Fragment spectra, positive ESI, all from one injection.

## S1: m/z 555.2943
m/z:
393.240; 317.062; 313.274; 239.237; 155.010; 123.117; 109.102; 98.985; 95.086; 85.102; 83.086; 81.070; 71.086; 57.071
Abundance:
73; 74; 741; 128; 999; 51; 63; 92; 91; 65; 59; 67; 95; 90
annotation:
C19H38O6P+ (C6H10O5 lost); C9H18O10P+; C19H37O3+; C16H31O+; C3H8O5P+; C9H15+; C8H13+; H4O4P+; C7H11+; C6H13+; C6H11+; C6H9+; C5H11+; C4H9+
Annotation: [M+H-H2O]+ of LPI 16:0, C25H49O12P. It comes off at 8.5 min.

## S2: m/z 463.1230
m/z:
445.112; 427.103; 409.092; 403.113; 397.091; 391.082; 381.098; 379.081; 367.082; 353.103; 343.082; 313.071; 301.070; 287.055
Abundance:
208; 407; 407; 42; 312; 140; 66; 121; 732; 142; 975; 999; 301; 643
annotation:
C22H21O10+ (H2O lost); C22H19O9+ (2 H2O lost); C22H17O8+ (3 H2O lost); -; C21H17O8+ (CH6O3 lost); C22H15O7+ (H8O4 lost); C21H17O7+ (CH6O4 lost); C21H15O7+ (CH8O4 lost); C20H15O7+ (C2H8O4 lost); C20H17O6+ (C2H6O5 lost); C18H15O7+ (C4H8O4 lost); C17H13O6+ (C5H10O5 lost); C16H13O6+ (C6H10O5 lost); C15H11O6+ (C7H12O5 lost)
Annotation: The ion is C22H23O11+. It comes off at 4.5 min.

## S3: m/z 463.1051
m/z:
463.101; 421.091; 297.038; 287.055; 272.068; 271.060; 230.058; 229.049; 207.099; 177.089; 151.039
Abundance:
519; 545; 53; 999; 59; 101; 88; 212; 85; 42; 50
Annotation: Not annotated. It comes off at 5.3 min.

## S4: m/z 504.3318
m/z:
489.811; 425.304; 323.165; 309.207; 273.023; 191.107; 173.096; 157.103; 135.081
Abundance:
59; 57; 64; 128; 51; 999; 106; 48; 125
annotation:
-; C28H41O3+ (CH5NO3 lost); -; C18H29O4+ (C11H17NO2 lost); -; C12H15O2+; C12H13O+; -; C9H11O+
Annotation: C29H46NO6+; most likely C29H42O6 as [M+NH4]+. No structure assigned. It comes off at 8.1 min.

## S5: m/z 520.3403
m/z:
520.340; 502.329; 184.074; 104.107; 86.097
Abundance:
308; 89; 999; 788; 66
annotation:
precursor; C26H49NO6P+ (H2O lost); C5H15NO4P+; C5H14NO+; C5H12N+
Annotation: [M+H]+ of LPC 18:2, C26H50NO7P (rule-based lipid annotation). The chain is known only by its carbons and double bonds. It comes off at 7.9 min.

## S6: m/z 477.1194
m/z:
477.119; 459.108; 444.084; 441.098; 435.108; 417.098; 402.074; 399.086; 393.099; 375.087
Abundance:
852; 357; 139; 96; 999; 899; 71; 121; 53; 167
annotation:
precursor; C26H19O8+ (H2O lost); C25H16O8+•; C26H17O7+ (2 H2O lost); C24H19O8+ (C2H2O lost); C24H17O7+ (C2H4O2 lost); -; C24H15O6+ (C2H6O3 lost); C22H17O7+ (C4H4O2 lost); C22H15O6+ (C4H6O3 lost)
Annotation: C26H21O9+; most likely C26H20O9 as [M+H]+. No structure assigned. It comes off at 6.1 min.

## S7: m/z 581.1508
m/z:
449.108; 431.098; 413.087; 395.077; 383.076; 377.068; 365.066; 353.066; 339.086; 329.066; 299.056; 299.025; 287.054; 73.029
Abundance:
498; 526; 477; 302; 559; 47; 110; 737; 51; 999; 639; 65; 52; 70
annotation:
C21H21O11+ (C5H8O4 lost); C21H19O10+ (C5H10O5 lost); C21H17O9+ (C5H12O6 lost); -; C20H15O8+ (C6H14O7 lost); -; -; C19H13O7+; C19H15O6+; C17H13O7+; C16H11O6+; C8H11O12+; C15H11O6+; C3H5O2+
Annotation: The ion is C26H29O15+. It comes off at 3.9 min.

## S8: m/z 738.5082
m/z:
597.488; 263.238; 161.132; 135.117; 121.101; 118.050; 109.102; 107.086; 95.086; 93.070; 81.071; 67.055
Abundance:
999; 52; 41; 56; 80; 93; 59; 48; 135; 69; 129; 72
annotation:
C39H65O4+ (C2H8NO4P lost); C18H31O+; C12H17+; C10H15+; C9H13+; C4H8NO3+; C8H13+; C8H11+; C7H11+; C7H9+; C6H9+; C5H7+
Annotation: [M+H]+ of PE 36:5, C41H72NO8P (rule-based lipid annotation). It comes off at 7.9 min.

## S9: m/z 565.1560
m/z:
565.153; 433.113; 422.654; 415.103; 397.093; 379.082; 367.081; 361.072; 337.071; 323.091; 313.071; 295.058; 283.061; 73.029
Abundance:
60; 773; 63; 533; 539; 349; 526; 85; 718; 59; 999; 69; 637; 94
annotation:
precursor; C21H21O10+ (C5H8O4 lost); -; C21H19O9+ (C5H10O5 lost); C21H17O8+ (C5H12O6 lost); -; C20H15O7+ (C6H14O7 lost); -; C19H13O6+; C19H15O5+; C17H13O6+; -; C16H11O5+; C3H5O2+
Annotation: C26H29O14+; most likely C26H28O14 as [M+H]+. No structure assigned. It comes off at 4.3 min.
Ranked candidates for C26H28O14 [M+H]+: O=c1cc(-c2ccc(O)cc2)oc2c(C3OC(CO)C(O)C(O)C3OC3OCC(O)C(O)C3O)c(O)cc(O)c12 0.34; Isovitexin 2''-O-arabinoside, O=c1cc(-c2ccc(O)cc2)oc2cc(O)c(C3OC(CO)C(O)C(O)C3OC3OCC(O)C(O)C3O)c(O)c12 0.13; something else 0.53

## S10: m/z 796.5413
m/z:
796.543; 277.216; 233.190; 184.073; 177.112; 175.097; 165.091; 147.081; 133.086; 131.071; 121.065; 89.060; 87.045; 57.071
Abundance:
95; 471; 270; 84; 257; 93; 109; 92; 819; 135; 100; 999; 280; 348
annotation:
precursor; C18H29O2+; C16H25O+; -; C8H17O4+; C8H15O4+; C10H13O2+; C10H11O+; C6H13O3+; C6H11O3+; C8H9O+; C4H9O2+; C4H7O2+; C4H9+
Annotation: C40H78NO14+; most likely C40H74O14 as [M+NH4]+. No structure assigned. Likely class: Benzene and substituted derivatives. It comes off at 8.1 min.
Ranked candidates for C40H74O14 [M+NH4]+: Triton X-100.13, CC(C)(C)CC(C)(C)c1ccc(OCCOCCOCCOCCOCCOCCOCCOCCOCCOCCOCCOCCOCCO)cc1 0.48; CCCCCCCCc1ccc(OCCOCCOCCOCCOCCOCCOCCOCCOCCOCCOCCOCCOCCO)cc1 0.15; something else 0.37

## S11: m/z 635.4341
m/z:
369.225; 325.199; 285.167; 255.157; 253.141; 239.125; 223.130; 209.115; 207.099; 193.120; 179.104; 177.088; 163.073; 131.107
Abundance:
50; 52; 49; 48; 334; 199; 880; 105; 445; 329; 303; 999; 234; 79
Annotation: No annotation. It comes off at 8.0 min.

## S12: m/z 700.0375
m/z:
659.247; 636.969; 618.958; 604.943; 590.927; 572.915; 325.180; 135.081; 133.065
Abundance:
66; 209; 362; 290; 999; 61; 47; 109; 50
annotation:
-; C19H15BrFN4O15+ (C2H9NO lost); C19H13BrFN4O14+ (C2H11NO2 lost); C18H11BrFN4O14+ (C3H13NO2 lost); C19H11BrFNO15+•; -; -; C9H11O+; -
Annotation: C21H24BrFN5O16+ fits the precursor and fragments; [M+H]+ of C21H23BrFN5O16. Structure not assigned. It comes off at 7.7 min.

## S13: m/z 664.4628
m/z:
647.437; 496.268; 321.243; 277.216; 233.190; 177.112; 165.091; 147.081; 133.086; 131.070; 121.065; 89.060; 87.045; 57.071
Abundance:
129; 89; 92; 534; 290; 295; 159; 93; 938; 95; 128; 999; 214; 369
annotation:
C34H63O11+ (NH3 lost); -; C20H33O3+; C18H29O2+; -; C8H17O4+; C10H13O2+; C10H11O+; C6H13O3+; C6H11O3+; C8H9O+; C4H9O2+; C4H7O2+; C4H9+
Annotation: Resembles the [M+NH4]+ spectrum of Nonoxynol-9 (CCCCCCCCCc1ccc(OCCOCCOCCOCCOCCOCCOCCOCCOCCO)cc1, m/z 634.4525); the precursor differs by +CH2O. (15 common, 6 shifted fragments) That gives C34H62O11 ([M+NH4]+). The formula is firmer than the structure. It comes off at 8.1 min.

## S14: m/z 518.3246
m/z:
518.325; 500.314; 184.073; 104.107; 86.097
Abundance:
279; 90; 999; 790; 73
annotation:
precursor; C26H47NO6P+ (H2O lost); C5H15NO4P+; C5H14NO+; C5H12N+
Annotation: lysophosphatidylcholine; LPC 18:3; C26H48NO7P; [M+H]+. Double-bond position and branching are not determined. It comes off at 7.6 min.

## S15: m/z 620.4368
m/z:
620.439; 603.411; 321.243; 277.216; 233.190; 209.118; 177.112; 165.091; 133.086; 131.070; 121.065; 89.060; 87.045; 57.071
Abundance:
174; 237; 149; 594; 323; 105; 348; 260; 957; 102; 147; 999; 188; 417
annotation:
precursor; C32H59O10+ (NH3 lost); C20H33O3+; C18H29O2+; C16H25O+; C12H17O3+; C8H17O4+; C10H13O2+; C6H13O3+; C6H11O3+; C8H9O+; C4H9O2+; C4H7O2+; C4H9+
Annotation: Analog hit: Nonoxynol-9 | CCCCCCCCCc1ccc(OCCOCCOCCOCCOCCOCCOCCOCCOCCO)cc1 | [M+NH4]+ | delta -14.0157 | -CH2. (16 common, 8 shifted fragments) So [M+NH4]+ of C32H58O10. Most simply one CH2 fewer (demethylated form or lower homolog), position undetermined. The scaffold is a hypothesis. It comes off at 8.2 min.

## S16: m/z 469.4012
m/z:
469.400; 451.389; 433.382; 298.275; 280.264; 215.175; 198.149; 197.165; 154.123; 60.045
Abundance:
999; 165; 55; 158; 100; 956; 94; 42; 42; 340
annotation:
precursor; C27H51N2O3+ (H2O lost); -; C18H36NO2+ (C9H17NO2 lost); C18H34NO+ (C9H19NO3 lost); C11H23N2O2+; C11H20NO2+; C11H21N2O+; C9H16NO+; C2H6NO+
Annotation: Best formula C27H52N2O4 as [M+H]+; not identified further. It comes off at 7.2 min.

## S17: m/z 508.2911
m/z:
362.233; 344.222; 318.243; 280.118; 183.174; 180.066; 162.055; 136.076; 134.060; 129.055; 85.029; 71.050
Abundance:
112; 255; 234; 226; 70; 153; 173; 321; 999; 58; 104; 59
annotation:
C21H32NO4+ (C6H10O4 lost); C21H30NO3+ (C6H12O5 lost); C20H32NO2+ (C7H10O6 lost); C14H18NO5+; C12H23O+; C9H10NO3+; C9H8NO2+; C8H10NO+; C8H8NO+; C6H9O3+; C4H5O2+; C4H7O+
Annotation: C27H42NO8+; most likely C27H41NO8 as [M+H]+. No structure assigned. It comes off at 7.7 min.
Ranked candidates for C27H41NO8 [M+H]+: CCCCCCCCCCCC(=O)NC(=Cc1ccc(OC2OC(C)C(O)C(O)C2O)cc1)C(=O)O (in silico) 0.19; something else 0.81

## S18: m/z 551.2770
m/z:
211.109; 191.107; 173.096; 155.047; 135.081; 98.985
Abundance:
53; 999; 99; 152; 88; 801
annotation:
C8H20O4P+; C12H15O2+; C12H13O+; C4H12O4P+; C9H11O+; H4O4P+
Annotation: C29H44O8P+; most likely C29H43O8P as [M+H]+. No structure assigned. It comes off at 8.1 min.
Ranked candidates for C29H43O8P [M+H]+: CCCCOP(=O)(OCCCC)OCC(O)COc1ccc(C(C)(C)c2ccc(OCC3CO3)cc2)cc1 (in silico) 0.20; something else 0.80

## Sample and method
Source: Phlox paniculata
Acquired on: Orbitrap Fusion
Setting: botanical garden, adult live plants
Material: flower
Data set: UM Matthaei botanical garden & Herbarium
